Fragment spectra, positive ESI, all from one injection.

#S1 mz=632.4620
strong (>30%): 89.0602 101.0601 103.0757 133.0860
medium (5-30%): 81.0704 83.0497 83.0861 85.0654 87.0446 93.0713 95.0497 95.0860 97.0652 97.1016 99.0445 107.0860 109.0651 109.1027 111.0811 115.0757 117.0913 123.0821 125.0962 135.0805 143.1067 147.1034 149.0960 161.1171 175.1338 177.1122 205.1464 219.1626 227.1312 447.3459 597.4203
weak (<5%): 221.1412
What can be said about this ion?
C30H66NO12+; most likely C30H62O12 as [M+NH4]+. No structure assigned. Likely class: Organooxygen compounds. RT = 235 s.
Fragment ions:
- 597.4203 C30H61O11+ loss of H2O + NH3
- 177.1122 C8H17O4+
- 175.1338 C9H19O3+
- 161.1171 C8H17O3+
- 149.0960 C10H13O+
- 143.1067 C8H15O2+
- 135.0805 C9H11O+
- 125.0962 C8H13O+
- 117.0913 C6H13O2+
- 115.0757 C6H11O2+
- 111.0811 C7H11O+
- 109.0651 C7H9O+
- 107.0860 C8H11+
- 103.0757 C5H11O2+
- 101.0601 C5H9O2+
- 99.0445 C5H7O2+
- 97.1016 C7H13+
- 97.0652 C6H9O+
- 95.0860 C7H11+
- 95.0497 C6H7O+
- 89.0602 C4H9O2+
- 87.0446 C4H7O2+
- 85.0654 C5H9O+
- 83.0861 C6H11+
- 83.0497 C5H7O+
- 81.0704 C6H9+

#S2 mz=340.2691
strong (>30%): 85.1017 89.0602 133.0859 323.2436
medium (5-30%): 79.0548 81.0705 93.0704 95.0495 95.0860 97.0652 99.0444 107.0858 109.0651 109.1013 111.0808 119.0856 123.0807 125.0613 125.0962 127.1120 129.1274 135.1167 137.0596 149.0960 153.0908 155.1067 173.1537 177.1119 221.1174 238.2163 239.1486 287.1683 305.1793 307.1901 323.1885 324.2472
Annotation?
C16H38NO6+; most likely C16H34O6 as [M+NH4]+. No structure assigned. Likely class: Organooxygen compounds. RT = 240 s.
Fragment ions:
- 323.2436 C16H35O6+ loss of NH3
- 239.1486 C10H23O6+
- 238.2163 C15H28NO+
- 177.1119 C8H17O4+
- 173.1537 C10H21O2+
- 155.1067 C9H15O2+
- 153.0908 C9H13O2+
- 149.0960 C10H13O+
- 137.0596 C8H9O2+
- 135.1167 C10H15+
- 129.1274 C8H17O+
- 127.1120 C8H15O+
- 125.0962 C8H13O+
- 123.0807 C8H11O+
- 119.0856 C9H11+
- 111.0808 C7H11O+
- 109.1013 C8H13+
- 109.0651 C7H9O+
- 107.0858 C8H11+
- 99.0444 C5H7O2+
- 97.0652 C6H9O+
- 95.0860 C7H11+
- 95.0495 C6H7O+
- 93.0704 C7H9+
- 89.0602 C4H9O2+
- 85.1017 C6H13+
- 81.0705 C6H9+
- 79.0548 C6H7+

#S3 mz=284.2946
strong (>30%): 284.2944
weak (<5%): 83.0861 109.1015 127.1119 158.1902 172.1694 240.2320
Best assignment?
C18H38NO+; most likely C18H38NO as [M]+. No structure assigned. RT = 242 s.
Candidates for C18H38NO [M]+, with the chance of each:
- CCCCCCCC[N+](C)(C)CCCCCCC(C)=O (in silico), p=0.18
- not listed, p=0.82
Fragment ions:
- 284.2944 C18H38NO+ precursor
- 240.2320 C15H30NO+ loss of C3H8
- 172.1694 C10H22NO+
- 158.1902 C10H24N+
- 127.1119 C8H15O+
- 109.1015 C8H13+
- 83.0861 C6H11+

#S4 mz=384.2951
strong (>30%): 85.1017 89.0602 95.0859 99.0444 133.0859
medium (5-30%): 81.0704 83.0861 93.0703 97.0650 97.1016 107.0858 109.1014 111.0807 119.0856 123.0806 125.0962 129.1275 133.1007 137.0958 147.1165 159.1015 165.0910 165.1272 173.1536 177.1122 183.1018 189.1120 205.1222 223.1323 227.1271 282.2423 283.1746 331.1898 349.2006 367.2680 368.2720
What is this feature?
The ion is C18H42NO7+. Likely class: Organooxygen compounds. RT = 242 s.
Fragment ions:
- 367.2680 C18H39O7+ loss of NH3
- 283.1746 C12H27O7+
- 282.2423 C17H32NO2+
- 205.1222 C13H17O2+
- 189.1120 C9H17O4+
- 183.1018 C10H15O3+
- 177.1122 C8H17O4+
- 173.1536 C10H21O2+
- 165.1272 C11H17O+
- 165.0910 C10H13O2+
- 159.1015 C8H15O3+
- 147.1165 C11H15+
- 137.0958 C9H13O+
- 129.1275 C8H17O+
- 125.0962 C8H13O+
- 123.0806 C8H11O+
- 119.0856 C9H11+
- 111.0807 C7H11O+
- 109.1014 C8H13+
- 107.0858 C8H11+
- 99.0444 C5H7O2+
- 97.1016 C7H13+
- 97.0650 C6H9O+
- 95.0859 C7H11+
- 93.0703 C7H9+
- 89.0602 C4H9O2+
- 85.1017 C6H13+
- 83.0861 C6H11+
- 81.0704 C6H9+

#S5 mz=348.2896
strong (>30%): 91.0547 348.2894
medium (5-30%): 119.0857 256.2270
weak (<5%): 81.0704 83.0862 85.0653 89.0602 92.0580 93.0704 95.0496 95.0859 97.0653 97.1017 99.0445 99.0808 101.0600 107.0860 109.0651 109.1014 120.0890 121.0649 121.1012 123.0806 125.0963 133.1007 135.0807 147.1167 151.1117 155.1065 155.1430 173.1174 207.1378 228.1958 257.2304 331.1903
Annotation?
C22H38NO2+; most likely C22H38NO2 as [M]+. No structure assigned. RT = 248 s.
Candidates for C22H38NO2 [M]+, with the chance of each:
- C[N+](C)(CCCCCCCCCCCCC(=O)O)Cc1ccccc1 (in silico), p=0.19
- not listed, p=0.81
Fragment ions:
- 348.2894 C22H38NO2+ precursor
- 256.2270 C15H30NO2+ loss of C7H8
- 228.1958 C13H26NO2+
- 155.1430 C10H19O+
- 155.1065 C9H15O2+
- 123.0806 C8H11O+
- 121.1012 C9H13+
- 119.0857 C9H11+
- 109.1014 C8H13+
- 109.0651 C7H9O+
- 107.0860 C8H11+
- 101.0600 C5H9O2+
- 99.0808 C6H11O+
- 99.0445 C5H7O2+
- 97.1017 C7H13+
- 95.0859 C7H11+
- 95.0496 C6H7O+
- 93.0704 C7H9+
- 91.0547 C7H7+
- 85.0653 C5H9O+
- 81.0704 C6H9+

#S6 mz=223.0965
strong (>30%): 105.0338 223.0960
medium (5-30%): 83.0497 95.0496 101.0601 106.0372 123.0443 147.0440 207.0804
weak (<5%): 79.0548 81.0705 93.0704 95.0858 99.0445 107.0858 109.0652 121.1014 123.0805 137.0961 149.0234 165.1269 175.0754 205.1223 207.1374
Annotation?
The ion is C12H15O4+. Likely class: Benzene and substituted derivatives. RT = 250 s.
Candidates, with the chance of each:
- [3-(hydroxymethyl)oxetan-3-yl]methyl benzoate, O=C(OCC1(CO)COC1)c1ccccc1 as [M+H]+, p=0.15
- [3-hydroxy-2,2-bis(hydroxymethyl)propyl] benzoate, O=C(OCC(CO)(CO)CO)c1ccccc1 as [M+H-H2O]+, p=0.07
- not listed, p=0.78
Fragment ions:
- 223.0960 C12H15O4+ precursor
- 147.0440 C9H7O2+ loss of C3H8O2
- 123.0443 C7H7O2+
- 105.0338 C7H5O+
- 101.0601 C5H9O2+
- 95.0496 C6H7O+
- 83.0497 C5H7O+

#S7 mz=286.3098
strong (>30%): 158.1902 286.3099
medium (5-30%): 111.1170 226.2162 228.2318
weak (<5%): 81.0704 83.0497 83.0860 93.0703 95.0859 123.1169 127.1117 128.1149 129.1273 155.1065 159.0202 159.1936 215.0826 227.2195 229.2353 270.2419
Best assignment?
The ion is C18H40NO+. RT = 254 s.
Fragment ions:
- 286.3099 C18H40NO+ precursor
- 228.2318 C14H30NO+ loss of C4H10
- 158.1902 C10H24N+
- 127.1117 C8H15O+
- 123.1169 C9H15+
- 111.1170 C8H15+

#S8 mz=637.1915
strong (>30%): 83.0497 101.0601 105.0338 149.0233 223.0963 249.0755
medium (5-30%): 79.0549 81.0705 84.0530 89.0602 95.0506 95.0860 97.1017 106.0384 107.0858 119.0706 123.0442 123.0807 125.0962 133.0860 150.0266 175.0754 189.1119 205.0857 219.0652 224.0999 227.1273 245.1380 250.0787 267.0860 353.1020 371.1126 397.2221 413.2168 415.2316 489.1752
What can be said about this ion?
The ion is C33H33O13+. This ion alone may not settle the call. RT = 262 s.
Fragment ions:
- 489.1752 C25H29O10+
- 371.1126 C20H19O7+
- 353.1020 C20H17O6+
- 267.0860 C13H15O6+
- 249.0755 C13H13O5+
- 245.1380 C12H21O5+
- 227.1273 C12H19O4+
- 223.0963 C12H15O4+
- 219.0652 C12H11O4+
- 205.0857 C12H13O3+
- 189.1119 C9H17O4+
- 175.0754 C11H11O2+
- 149.0233 C8H5O3+
- 125.0962 C8H13O+
- 123.0807 C8H11O+
- 123.0442 C7H7O2+
- 119.0706 C5H11O3+
- 107.0858 C8H11+
- 105.0338 C7H5O+
- 101.0601 C5H9O2+
- 97.1017 C7H13+
- 95.0860 C7H11+
- 89.0602 C4H9O2+
- 83.0497 C5H7O+
- 81.0705 C6H9+
- 79.0549 C6H7+

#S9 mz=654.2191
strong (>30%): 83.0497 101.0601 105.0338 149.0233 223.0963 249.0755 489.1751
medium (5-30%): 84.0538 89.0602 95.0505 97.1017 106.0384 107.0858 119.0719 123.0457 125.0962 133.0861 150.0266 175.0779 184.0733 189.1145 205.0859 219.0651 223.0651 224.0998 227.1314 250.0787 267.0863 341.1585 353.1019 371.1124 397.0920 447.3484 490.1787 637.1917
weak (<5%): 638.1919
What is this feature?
C33H36NO13+; most likely C33H32O13 as [M+NH4]+. No structure assigned. RT = 262 s.
Fragment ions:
- 637.1917 C33H33O13+ loss of NH3
- 489.1751 C25H29O10+
- 397.0920 C21H17O8+
- 371.1124 C20H19O7+
- 353.1019 C20H17O6+
- 341.1585 C17H25O7+
- 267.0863 C13H15O6+
- 249.0755 C13H13O5+
- 223.0963 C12H15O4+
- 219.0651 C12H11O4+
- 205.0859 C12H13O3+
- 149.0233 C8H5O3+
- 125.0962 C8H13O+
- 107.0858 C8H11+
- 105.0338 C7H5O+
- 101.0601 C5H9O2+
- 97.1017 C7H13+
- 89.0602 C4H9O2+
- 83.0497 C5H7O+

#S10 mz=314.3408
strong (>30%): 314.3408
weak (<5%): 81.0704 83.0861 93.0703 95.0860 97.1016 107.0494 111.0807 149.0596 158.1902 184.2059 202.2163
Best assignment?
The ion is C20H44NO+. RT = 264 s.
Candidates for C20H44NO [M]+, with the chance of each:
- CCCCCCCC[N+](C)(C)CCCCCCCCCCO (in silico), p=0.10
- 2-hydroxydecyl-dimethyl-octylazanium, CCCCCCCCC(O)C[N+](C)(C)CCCCCCCC, p=0.05
- not listed, p=0.85
Fragment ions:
- 314.3408 C20H44NO+ precursor
- 202.2163 C12H28NO+
- 184.2059 C12H26N+
- 158.1902 C10H24N+
- 97.1016 C7H13+
- 95.0860 C7H11+
- 83.0861 C6H11+
- 81.0704 C6H9+

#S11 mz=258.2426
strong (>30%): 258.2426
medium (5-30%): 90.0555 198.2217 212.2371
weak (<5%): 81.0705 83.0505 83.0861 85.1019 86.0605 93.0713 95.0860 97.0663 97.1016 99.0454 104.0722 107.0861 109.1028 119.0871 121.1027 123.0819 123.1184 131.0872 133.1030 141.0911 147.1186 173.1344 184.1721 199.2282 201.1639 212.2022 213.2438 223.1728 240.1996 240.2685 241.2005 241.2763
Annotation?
C15H32NO2+; most likely C15H31NO2 as [M+H]+. No structure assigned. RT = 270 s.
Fragment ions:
- 258.2426 C15H32NO2+ precursor
- 212.2371 C14H30N+ loss of CH2O2
- 198.2217 C13H28N+ loss of C2H4O2
- 141.0911 C8H13O2+
- 107.0861 C8H11+
- 97.1016 C7H13+
- 95.0860 C7H11+
- 90.0555 C3H8NO2+
- 86.0605 C4H8NO+
- 85.1019 C6H13+
- 83.0861 C6H11+
- 81.0705 C6H9+

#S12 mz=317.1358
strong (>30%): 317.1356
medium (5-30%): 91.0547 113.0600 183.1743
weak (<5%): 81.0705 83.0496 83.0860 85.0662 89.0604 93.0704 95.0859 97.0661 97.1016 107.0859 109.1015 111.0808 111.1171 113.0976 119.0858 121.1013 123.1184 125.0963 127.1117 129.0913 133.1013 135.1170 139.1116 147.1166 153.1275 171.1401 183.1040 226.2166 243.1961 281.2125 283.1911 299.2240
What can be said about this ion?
C16H22NaO5+; most likely C16H22O5 as [M+Na]+. No structure assigned. RT = 274 s.
Fragment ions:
- 317.1356 C16H22NaO5+ precursor
- 153.1275 C10H17O+
- 147.1166 C11H15+
- 139.1116 C9H15O+
- 135.1170 C10H15+
- 129.0913 C7H13O2+
- 127.1117 C8H15O+
- 125.0963 C8H13O+
- 121.1013 C9H13+
- 119.0858 C9H11+
- 113.0600 C6H9O2+
- 111.1171 C8H15+
- 111.0808 C7H11O+
- 109.1015 C8H13+
- 107.0859 C8H11+
- 97.1016 C7H13+
- 95.0859 C7H11+
- 93.0704 C7H9+
- 91.0547 C7H7+
- 89.0604 C4H9O2+
- 83.0860 C6H11+
- 83.0496 C5H7O+
- 81.0705 C6H9+

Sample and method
Listed for the study as a whole: Homo sapiens, environmental samples
Mass spectrometer: Orbitrap (Q-Exactive)
Study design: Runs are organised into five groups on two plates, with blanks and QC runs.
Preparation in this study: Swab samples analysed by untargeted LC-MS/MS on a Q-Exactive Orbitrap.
Material: swab
MassIVE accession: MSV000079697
